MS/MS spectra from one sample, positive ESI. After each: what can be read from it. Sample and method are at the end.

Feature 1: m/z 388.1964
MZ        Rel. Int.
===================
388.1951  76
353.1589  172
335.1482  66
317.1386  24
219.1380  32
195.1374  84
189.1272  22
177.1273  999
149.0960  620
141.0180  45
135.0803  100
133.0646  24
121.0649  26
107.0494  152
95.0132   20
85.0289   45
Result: C18H30NO8+; most likely C18H26O8 as [M+NH4]+. No structure assigned. (p = 0.98). Elutes at 369 s.
Peak assignments: m/z 388.1951 C18H30NO8+ precursor | m/z 177.1273 C12H17O+ | m/z 149.0960 C10H13O+ | m/z 141.0180 C6H5O4+ | m/z 135.0803 C9H11O+ | m/z 107.0494 C7H7O+ | m/z 85.0289 C4H5O2+

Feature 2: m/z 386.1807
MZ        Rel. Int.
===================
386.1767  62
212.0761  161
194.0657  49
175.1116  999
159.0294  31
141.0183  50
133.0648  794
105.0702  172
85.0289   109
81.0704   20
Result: C18H28NO8+; most likely C18H24O8 as [M+NH4]+. No structure assigned. (p = 0.97). Elutes at 371 s.
Peak assignments: m/z 194.0657 C6H12NO6+ | m/z 175.1116 C12H15O+ | m/z 141.0183 C6H5O4+ | m/z 133.0648 C9H9O+ | m/z 105.0702 C8H9+ | m/z 85.0289 C4H5O2+

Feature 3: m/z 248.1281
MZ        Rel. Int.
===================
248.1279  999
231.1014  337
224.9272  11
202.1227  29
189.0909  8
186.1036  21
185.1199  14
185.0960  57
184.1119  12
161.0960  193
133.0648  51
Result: Composition C14H18NO3+; not identified further. (p = 0.99). Elutes at 376 s.
Peak assignments: m/z 248.1279 C14H18NO3+ precursor | m/z 231.1014 C14H15O3+ (NH3 lost) | m/z 202.1227 C13H16NO+ (CH2O2 lost) | m/z 185.0960 C13H13O+ (CH5NO2 lost) | m/z 161.0960 C11H13O+ (C3H5NO2 lost) | m/z 133.0648 C9H9O+

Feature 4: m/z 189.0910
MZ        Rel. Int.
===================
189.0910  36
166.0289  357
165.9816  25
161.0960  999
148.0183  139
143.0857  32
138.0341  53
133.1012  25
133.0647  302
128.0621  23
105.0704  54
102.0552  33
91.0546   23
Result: Composition C12H13O2+; not identified further. (p = 1.00). Elutes at 378 s.
Peak assignments: m/z 189.0910 C12H13O2+ precursor | m/z 161.0960 C11H13O+ (CO lost) | m/z 133.0647 C9H9O+ (C3H4O lost) | m/z 105.0704 C8H9+ (C4H4O2 lost)

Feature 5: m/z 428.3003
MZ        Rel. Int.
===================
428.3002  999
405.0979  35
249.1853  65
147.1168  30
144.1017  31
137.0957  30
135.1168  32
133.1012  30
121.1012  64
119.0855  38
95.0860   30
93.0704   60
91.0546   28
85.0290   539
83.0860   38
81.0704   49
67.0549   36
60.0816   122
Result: [M+H]+ of CAR 16:2;O2, C23H41NO6 (rule-based lipid annotation). Elutes at 385 s.
Peak assignments: m/z 428.3002 C23H42NO6+ precursor | m/z 249.1853 C16H25O2+ | m/z 147.1168 C11H15+ | m/z 144.1017 C7H14NO2+ | m/z 137.0957 C9H13O+ | m/z 135.1168 C10H15+ | m/z 133.1012 C10H13+ | m/z 121.1012 C9H13+ | m/z 119.0855 C9H11+ | m/z 95.0860 C7H11+ | m/z 93.0704 C7H9+ | m/z 91.0546 C7H7+ | m/z 85.0290 C4H5O2+ | m/z 83.0860 C6H11+ | m/z 81.0704 C6H9+ | m/z 67.0549 C5H7+ | m/z 60.0816 C3H10N+

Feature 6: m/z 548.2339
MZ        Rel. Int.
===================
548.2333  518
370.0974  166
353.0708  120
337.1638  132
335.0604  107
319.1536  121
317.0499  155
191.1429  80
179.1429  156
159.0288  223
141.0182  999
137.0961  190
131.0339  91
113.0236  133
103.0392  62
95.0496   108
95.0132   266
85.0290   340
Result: C24H38NO13+; most likely C24H34O13 as [M+NH4]+. No structure assigned. Class: Organooxygen compounds. (p = 0.97). Elutes at 393 s.
Peak assignments: m/z 548.2333 C24H38NO13+ precursor | m/z 191.1429 C13H19O+ | m/z 179.1429 C12H19O+ | m/z 159.0288 C6H7O5+ | m/z 141.0182 C6H5O4+ | m/z 137.0961 C9H13O+ | m/z 131.0339 C5H7O4+ | m/z 113.0236 C5H5O3+ | m/z 103.0392 C4H7O3+ | m/z 95.0496 C6H7O+ | m/z 95.0132 C5H3O2+ | m/z 85.0290 C4H5O2+

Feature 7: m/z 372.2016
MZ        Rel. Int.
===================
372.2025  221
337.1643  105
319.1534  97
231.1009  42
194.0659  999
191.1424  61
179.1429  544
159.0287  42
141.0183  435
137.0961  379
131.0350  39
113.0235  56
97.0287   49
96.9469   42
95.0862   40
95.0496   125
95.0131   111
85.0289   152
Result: Composition C18H30NO7+; not identified further. (p = 0.99). Elutes at 394 s.
Peak assignments: m/z 372.2025 C18H30NO7+ precursor | m/z 194.0659 C6H12NO6+ | m/z 179.1429 C12H19O+ | m/z 159.0287 C6H7O5+ | m/z 141.0183 C6H5O4+ | m/z 137.0961 C9H13O+ | m/z 113.0235 C5H5O3+ | m/z 97.0287 C5H5O2+ | m/z 95.0496 C6H7O+ | m/z 95.0131 C5H3O2+ | m/z 85.0289 C4H5O2+

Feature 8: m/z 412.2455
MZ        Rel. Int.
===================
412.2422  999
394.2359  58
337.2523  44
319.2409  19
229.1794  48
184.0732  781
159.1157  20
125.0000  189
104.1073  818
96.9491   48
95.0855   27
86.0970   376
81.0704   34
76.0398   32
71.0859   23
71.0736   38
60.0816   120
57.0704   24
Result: [M+H]+ of LPC 10:0, C18H38NO7P (rule-based lipid annotation). Elutes at 395 s.
Peak assignments: m/z 394.2359 C18H37NO6P+ (H2O lost) | m/z 337.2523 C17H38O4P+ (CHNO3 lost) | m/z 184.0732 C5H15NO4P+ | m/z 125.0000 C2H6O4P+ | m/z 104.1073 C5H14NO+ | m/z 86.0970 C5H12N+ | m/z 81.0704 C6H9+ | m/z 60.0816 C3H10N+

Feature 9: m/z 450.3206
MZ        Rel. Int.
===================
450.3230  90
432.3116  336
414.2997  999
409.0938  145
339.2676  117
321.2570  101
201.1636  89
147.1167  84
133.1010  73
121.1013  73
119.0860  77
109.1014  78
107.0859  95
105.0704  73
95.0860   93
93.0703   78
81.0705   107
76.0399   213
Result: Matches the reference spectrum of Glycoursodeoxycholic acid. Formula C26H43NO5, ion [M+H]+, structure CC(CCC(=O)NCC(=O)O)C1CCC2C3C(O)CC4CC(O)CCC4(C)C3CCC12C. The spectrum does not separate it from glycodeoxycholic acid (CC(CCC(=O)NCC(=O)O)C1CCC2C3CCC4CC(O)CCC4(C)C3CC(O)C12C). Compound class: Lipids and lipid-like molecules / Steroids and steroid derivatives. Elutes at 398 s.
Peak assignments: m/z 450.3230 C26H44NO5+ precursor | m/z 432.3116 C26H42NO4+ (H2O lost) | m/z 201.1636 C15H21+ | m/z 147.1167 C11H15+ | m/z 133.1010 C10H13+ | m/z 121.1013 C9H13+ | m/z 119.0860 C9H11+ | m/z 109.1014 C8H13+ | m/z 107.0859 C8H11+ | m/z 105.0704 C8H9+ | m/z 95.0860 C7H11+ | m/z 93.0703 C7H9+ | m/z 81.0705 C6H9+ | m/z 76.0399 C2H6NO2+

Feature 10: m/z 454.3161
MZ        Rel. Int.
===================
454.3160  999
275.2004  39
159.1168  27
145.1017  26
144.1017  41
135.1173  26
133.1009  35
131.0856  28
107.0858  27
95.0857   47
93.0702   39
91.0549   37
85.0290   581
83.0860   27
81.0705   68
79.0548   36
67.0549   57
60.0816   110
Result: Fragments are those of a acylcarnitine. Mass fits CAR 18:3;O2, C25H43NO6, as [M+H]+. Elutes at 410 s.
Peak assignments: m/z 454.3160 C25H44NO6+ precursor | m/z 159.1168 C12H15+ | m/z 145.1017 C11H13+ | m/z 144.1017 C7H14NO2+ | m/z 135.1173 C10H15+ | m/z 133.1009 C10H13+ | m/z 131.0856 C10H11+ | m/z 107.0858 C8H11+ | m/z 95.0857 C7H11+ | m/z 93.0702 C7H9+ | m/z 91.0549 C7H7+ | m/z 85.0290 C4H5O2+ | m/z 83.0860 C6H11+ | m/z 81.0705 C6H9+ | m/z 79.0548 C6H7+ | m/z 67.0549 C5H7+ | m/z 60.0816 C3H10N+

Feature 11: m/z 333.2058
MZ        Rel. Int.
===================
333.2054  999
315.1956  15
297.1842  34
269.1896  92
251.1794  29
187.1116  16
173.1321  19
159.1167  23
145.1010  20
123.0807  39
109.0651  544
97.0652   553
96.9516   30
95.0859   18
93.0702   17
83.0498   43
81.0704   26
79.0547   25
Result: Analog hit: Algestone | CC(=O)C1(O)C(O)CC2C3CC=C4CC(=O)CCC4(C)C3CCC21C | [M+H]+ | delta -14.0157 | -CH2. 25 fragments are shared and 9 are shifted. So [M+H]+ of C20H28O4. Reads as one CH2 fewer (demethylated form or lower homolog). The link is tentative. Elutes at 417 s.
Peak assignments: m/z 333.2054 C20H29O4+ precursor | m/z 315.1956 C20H27O3+ (H2O lost) | m/z 251.1794 C19H23+ (CH6O4 lost) | m/z 173.1321 C13H17+ | m/z 159.1167 C12H15+ | m/z 145.1010 C11H13+ | m/z 123.0807 C8H11O+ | m/z 109.0651 C7H9O+ | m/z 97.0652 C6H9O+ | m/z 95.0859 C7H11+ | m/z 93.0702 C7H9+ | m/z 83.0498 C5H7O+ | m/z 81.0704 C6H9+ | m/z 79.0547 C6H7+

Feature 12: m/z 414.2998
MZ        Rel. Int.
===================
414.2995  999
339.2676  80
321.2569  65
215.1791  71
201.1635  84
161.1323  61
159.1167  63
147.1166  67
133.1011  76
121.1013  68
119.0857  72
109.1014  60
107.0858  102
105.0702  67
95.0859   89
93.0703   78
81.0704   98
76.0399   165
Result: Composition C26H40NO3+; not identified further. Class: Steroids and steroid derivatives. May be an in-source fragment. (p = 1.00). Elutes at 460 s.
Peak assignments: m/z 414.2995 C26H40NO3+ precursor | m/z 201.1635 C15H21+ | m/z 161.1323 C12H17+ | m/z 159.1167 C12H15+ | m/z 147.1166 C11H15+ | m/z 133.1011 C10H13+ | m/z 121.1013 C9H13+ | m/z 119.0857 C9H11+ | m/z 109.1014 C8H13+ | m/z 107.0858 C8H11+ | m/z 105.0702 C8H9+ | m/z 95.0859 C7H11+ | m/z 93.0703 C7H9+ | m/z 81.0704 C6H9+ | m/z 76.0399 C2H6NO2+

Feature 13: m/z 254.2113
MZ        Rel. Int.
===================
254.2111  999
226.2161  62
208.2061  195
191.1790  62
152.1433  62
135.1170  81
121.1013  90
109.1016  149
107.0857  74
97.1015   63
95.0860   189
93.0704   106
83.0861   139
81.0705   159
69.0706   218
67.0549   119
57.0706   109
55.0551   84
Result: Composition C15H28NO2+; not identified further. (p = 0.99). Elutes at 474 s.
Peak assignments: m/z 254.2111 C15H28NO2+ precursor | m/z 208.2061 C14H26N+ (CH2O2 lost) | m/z 152.1433 C10H18N+ | m/z 135.1170 C10H15+ | m/z 121.1013 C9H13+ | m/z 109.1016 C8H13+ | m/z 107.0857 C8H11+ | m/z 97.1015 C7H13+ | m/z 95.0860 C7H11+ | m/z 93.0704 C7H9+ | m/z 83.0861 C6H11+ | m/z 81.0705 C6H9+ | m/z 69.0706 C5H9+ | m/z 67.0549 C5H7+ | m/z 57.0706 C4H9+ | m/z 55.0551 C4H7+

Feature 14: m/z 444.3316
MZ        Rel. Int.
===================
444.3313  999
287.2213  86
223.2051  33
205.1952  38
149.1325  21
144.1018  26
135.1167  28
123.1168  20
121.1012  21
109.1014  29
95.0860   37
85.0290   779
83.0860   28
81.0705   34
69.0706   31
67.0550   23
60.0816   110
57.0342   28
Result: Lipid: CAR 17:1;O2 (C24H45NO6, [M+H]+). Only the carbons, unsaturation and extra oxygens of the chain are known. Elutes at 476 s.
Peak assignments: m/z 444.3313 C24H46NO6+ precursor | m/z 205.1952 C15H25+ | m/z 95.0860 C7H11+ | m/z 85.0290 C4H5O2+ | m/z 81.0705 C6H9+ | m/z 69.0706 C5H9+ | m/z 60.0816 C3H10N+

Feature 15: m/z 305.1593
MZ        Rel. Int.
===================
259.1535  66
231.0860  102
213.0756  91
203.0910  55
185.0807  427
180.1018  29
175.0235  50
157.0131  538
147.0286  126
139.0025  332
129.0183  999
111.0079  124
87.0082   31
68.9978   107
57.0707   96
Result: C14H25O7+; most likely C14H24O7 as [M+H]+. No structure assigned. Class: Carboxylic acids and derivatives. (p = 0.96). Elutes at 481 s.
Chance of each structure for C14H24O7 [M+H]+: 6% CCCCOC(=O)CC(O)(CC(=O)OCC)C(=O)OCC | 5% 5-butoxy-3-butoxycarbonyl-3-hydroxy-5-oxopentanoic acid, CCCCOC(=O)CC(O)(CC(=O)O)C(=O)OCCCC | 5% 1,3-Dibutyl citrate, CCCCOC(=O)CC(O)(CC(=O)OCCCC)C(=O)O | 84% something else
Peak assignments: m/z 185.0807 C9H13O4+ | m/z 175.0235 C6H7O6+ | m/z 157.0131 C6H5O5+ | m/z 147.0286 C5H7O5+ | m/z 129.0183 C5H5O4+ | m/z 111.0079 C5H3O3+ | m/z 68.9978 C3HO2+ | m/z 57.0707 C4H9+

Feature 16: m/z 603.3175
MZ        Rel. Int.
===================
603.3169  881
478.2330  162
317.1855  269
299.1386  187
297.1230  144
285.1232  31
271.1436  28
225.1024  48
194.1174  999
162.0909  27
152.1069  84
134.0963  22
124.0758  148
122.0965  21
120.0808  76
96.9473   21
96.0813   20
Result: C34H43N4O6+; most likely C34H42N4O6 as [M+H]+. No structure assigned. Class: Tetrapyrroles and derivatives. (p = 0.92). Elutes at 523 s.
Peak assignments: m/z 603.3169 C34H43N4O6+ precursor | m/z 225.1024 C14H13N2O+ | m/z 194.1174 C11H16NO2+ | m/z 152.1069 C9H14NO+ | m/z 124.0758 C7H10NO+ | m/z 120.0808 C8H10N+

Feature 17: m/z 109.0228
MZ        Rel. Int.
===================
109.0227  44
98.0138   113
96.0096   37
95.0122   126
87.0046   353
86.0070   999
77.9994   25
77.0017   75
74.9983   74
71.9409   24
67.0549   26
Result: No confident match or formula. Elutes at 531 s.

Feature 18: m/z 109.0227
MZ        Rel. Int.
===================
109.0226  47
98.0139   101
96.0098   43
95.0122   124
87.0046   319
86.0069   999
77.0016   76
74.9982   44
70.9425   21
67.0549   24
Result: Unassigned. Elutes at 571 s.

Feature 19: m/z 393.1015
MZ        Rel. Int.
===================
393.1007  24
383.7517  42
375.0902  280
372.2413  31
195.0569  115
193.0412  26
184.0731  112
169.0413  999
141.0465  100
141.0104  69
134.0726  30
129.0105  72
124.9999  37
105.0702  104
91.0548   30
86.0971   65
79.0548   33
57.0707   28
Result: Formula only (level 4): C19H18ClFN2O4, [M+H]+. Elutes at 630 s.
Peak assignments: m/z 393.1007 C19H19ClFN2O4+ precursor | m/z 105.0702 C8H9+ | m/z 86.0971 C5H12N+

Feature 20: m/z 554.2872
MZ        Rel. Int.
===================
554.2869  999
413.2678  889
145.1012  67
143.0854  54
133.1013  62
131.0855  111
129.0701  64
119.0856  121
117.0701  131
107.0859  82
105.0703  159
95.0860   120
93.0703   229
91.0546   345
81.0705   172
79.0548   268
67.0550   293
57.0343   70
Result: Best formula C28H44NO8P as [M+H]+; not identified further. Elutes at 643 s.
Peak assignments: m/z 554.2869 C28H45NO8P+ precursor | m/z 145.1012 C11H13+ | m/z 143.0854 C11H11+ | m/z 133.1013 C10H13+ | m/z 131.0855 C10H11+ | m/z 129.0701 C10H9+ | m/z 119.0856 C9H11+ | m/z 117.0701 C9H9+ | m/z 107.0859 C8H11+ | m/z 105.0703 C8H9+ | m/z 95.0860 C7H11+ | m/z 93.0703 C7H9+ | m/z 91.0546 C7H7+ | m/z 81.0705 C6H9+ | m/z 79.0548 C6H7+ | m/z 67.0550 C5H7+ | m/z 57.0343 C3H5O+

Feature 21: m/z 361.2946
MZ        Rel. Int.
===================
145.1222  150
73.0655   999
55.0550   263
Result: Composition C20H41O5+; not identified further. (p = 0.98). Elutes at 647 s.
Peak assignments: m/z 145.1222 C8H17O2+ | m/z 73.0655 C4H9O+ | m/z 55.0550 C4H7+

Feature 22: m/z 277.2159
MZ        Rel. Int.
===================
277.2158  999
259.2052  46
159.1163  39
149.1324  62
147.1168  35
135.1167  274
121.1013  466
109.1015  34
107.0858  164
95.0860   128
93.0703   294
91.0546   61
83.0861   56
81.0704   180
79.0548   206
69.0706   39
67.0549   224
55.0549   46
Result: Composition C18H29O2+; not identified further. Class: Fatty Acyls. (p = 1.00). Elutes at 662 s.
Peak assignments: m/z 277.2158 C18H29O2+ precursor | m/z 149.1324 C11H17+ | m/z 147.1168 C11H15+ | m/z 135.1167 C10H15+ | m/z 121.1013 C9H13+ | m/z 109.1015 C8H13+ | m/z 107.0858 C8H11+ | m/z 95.0860 C7H11+ | m/z 93.0703 C7H9+ | m/z 91.0546 C7H7+ | m/z 83.0861 C6H11+ | m/z 81.0704 C6H9+ | m/z 79.0548 C6H7+ | m/z 69.0706 C5H9+ | m/z 67.0549 C5H7+ | m/z 55.0549 C4H7+

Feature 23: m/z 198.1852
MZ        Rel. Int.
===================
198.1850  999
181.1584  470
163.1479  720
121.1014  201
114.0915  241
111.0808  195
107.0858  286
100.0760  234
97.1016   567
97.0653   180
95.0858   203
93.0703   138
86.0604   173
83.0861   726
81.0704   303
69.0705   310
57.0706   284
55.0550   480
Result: Composition C12H24NO+; not identified further. Class: Fatty Acyls. (p = 1.00). Elutes at 877 s.
Peak assignments: m/z 198.1850 C12H24NO+ precursor | m/z 181.1584 C12H21O+ (NH3 lost) | m/z 163.1479 C12H19+ (H2O + NH3 lost) | m/z 121.1014 C9H13+ (C3H11NO lost) | m/z 114.0915 C6H12NO+ (C6H12 lost) | m/z 111.0808 C7H11O+ (C5H13N lost) | m/z 107.0858 C8H11+ (C4H13NO lost) | m/z 100.0760 C5H10NO+ (C7H14 lost) | m/z 97.1016 C7H13+ | m/z 97.0653 C6H9O+ | m/z 95.0858 C7H11+ | m/z 93.0703 C7H9+ | m/z 86.0604 C4H8NO+ | m/z 83.0861 C6H11+ | m/z 81.0704 C6H9+ | m/z 69.0705 C5H9+ | m/z 57.0706 C4H9+ | m/z 55.0550 C4H7+

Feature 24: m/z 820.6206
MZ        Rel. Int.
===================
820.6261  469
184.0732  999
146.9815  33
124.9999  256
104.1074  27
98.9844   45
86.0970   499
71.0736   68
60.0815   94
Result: C48H87NO7P+; most likely C48H86NO7P as [M+H]+. No structure assigned. Class: Glycerophospholipids. (p = 0.93). Elutes at 882 s.
Peak assignments: m/z 820.6261 C48H87NO7P+ precursor | m/z 184.0732 C5H15NO4P+ | m/z 124.9999 C2H6O4P+ | m/z 98.9844 H4O4P+ | m/z 86.0970 C5H12N+ | m/z 60.0815 C3H10N+

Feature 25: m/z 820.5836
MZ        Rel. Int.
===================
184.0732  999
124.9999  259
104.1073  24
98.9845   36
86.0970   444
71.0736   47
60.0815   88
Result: Composition C47H83NO8P+; not identified further. Class: Glycerophospholipids. (p = 0.99). Elutes at 891 s.
Peak assignments: m/z 184.0732 C5H15NO4P+ | m/z 124.9999 C2H6O4P+ | m/z 86.0970 C5H12N+ | m/z 60.0815 C3H10N+

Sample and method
Organism: Homo sapiens
Study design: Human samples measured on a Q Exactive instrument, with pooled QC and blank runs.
Method: Q Exactive
Data set: data grenoble-08-06-2020-blabla
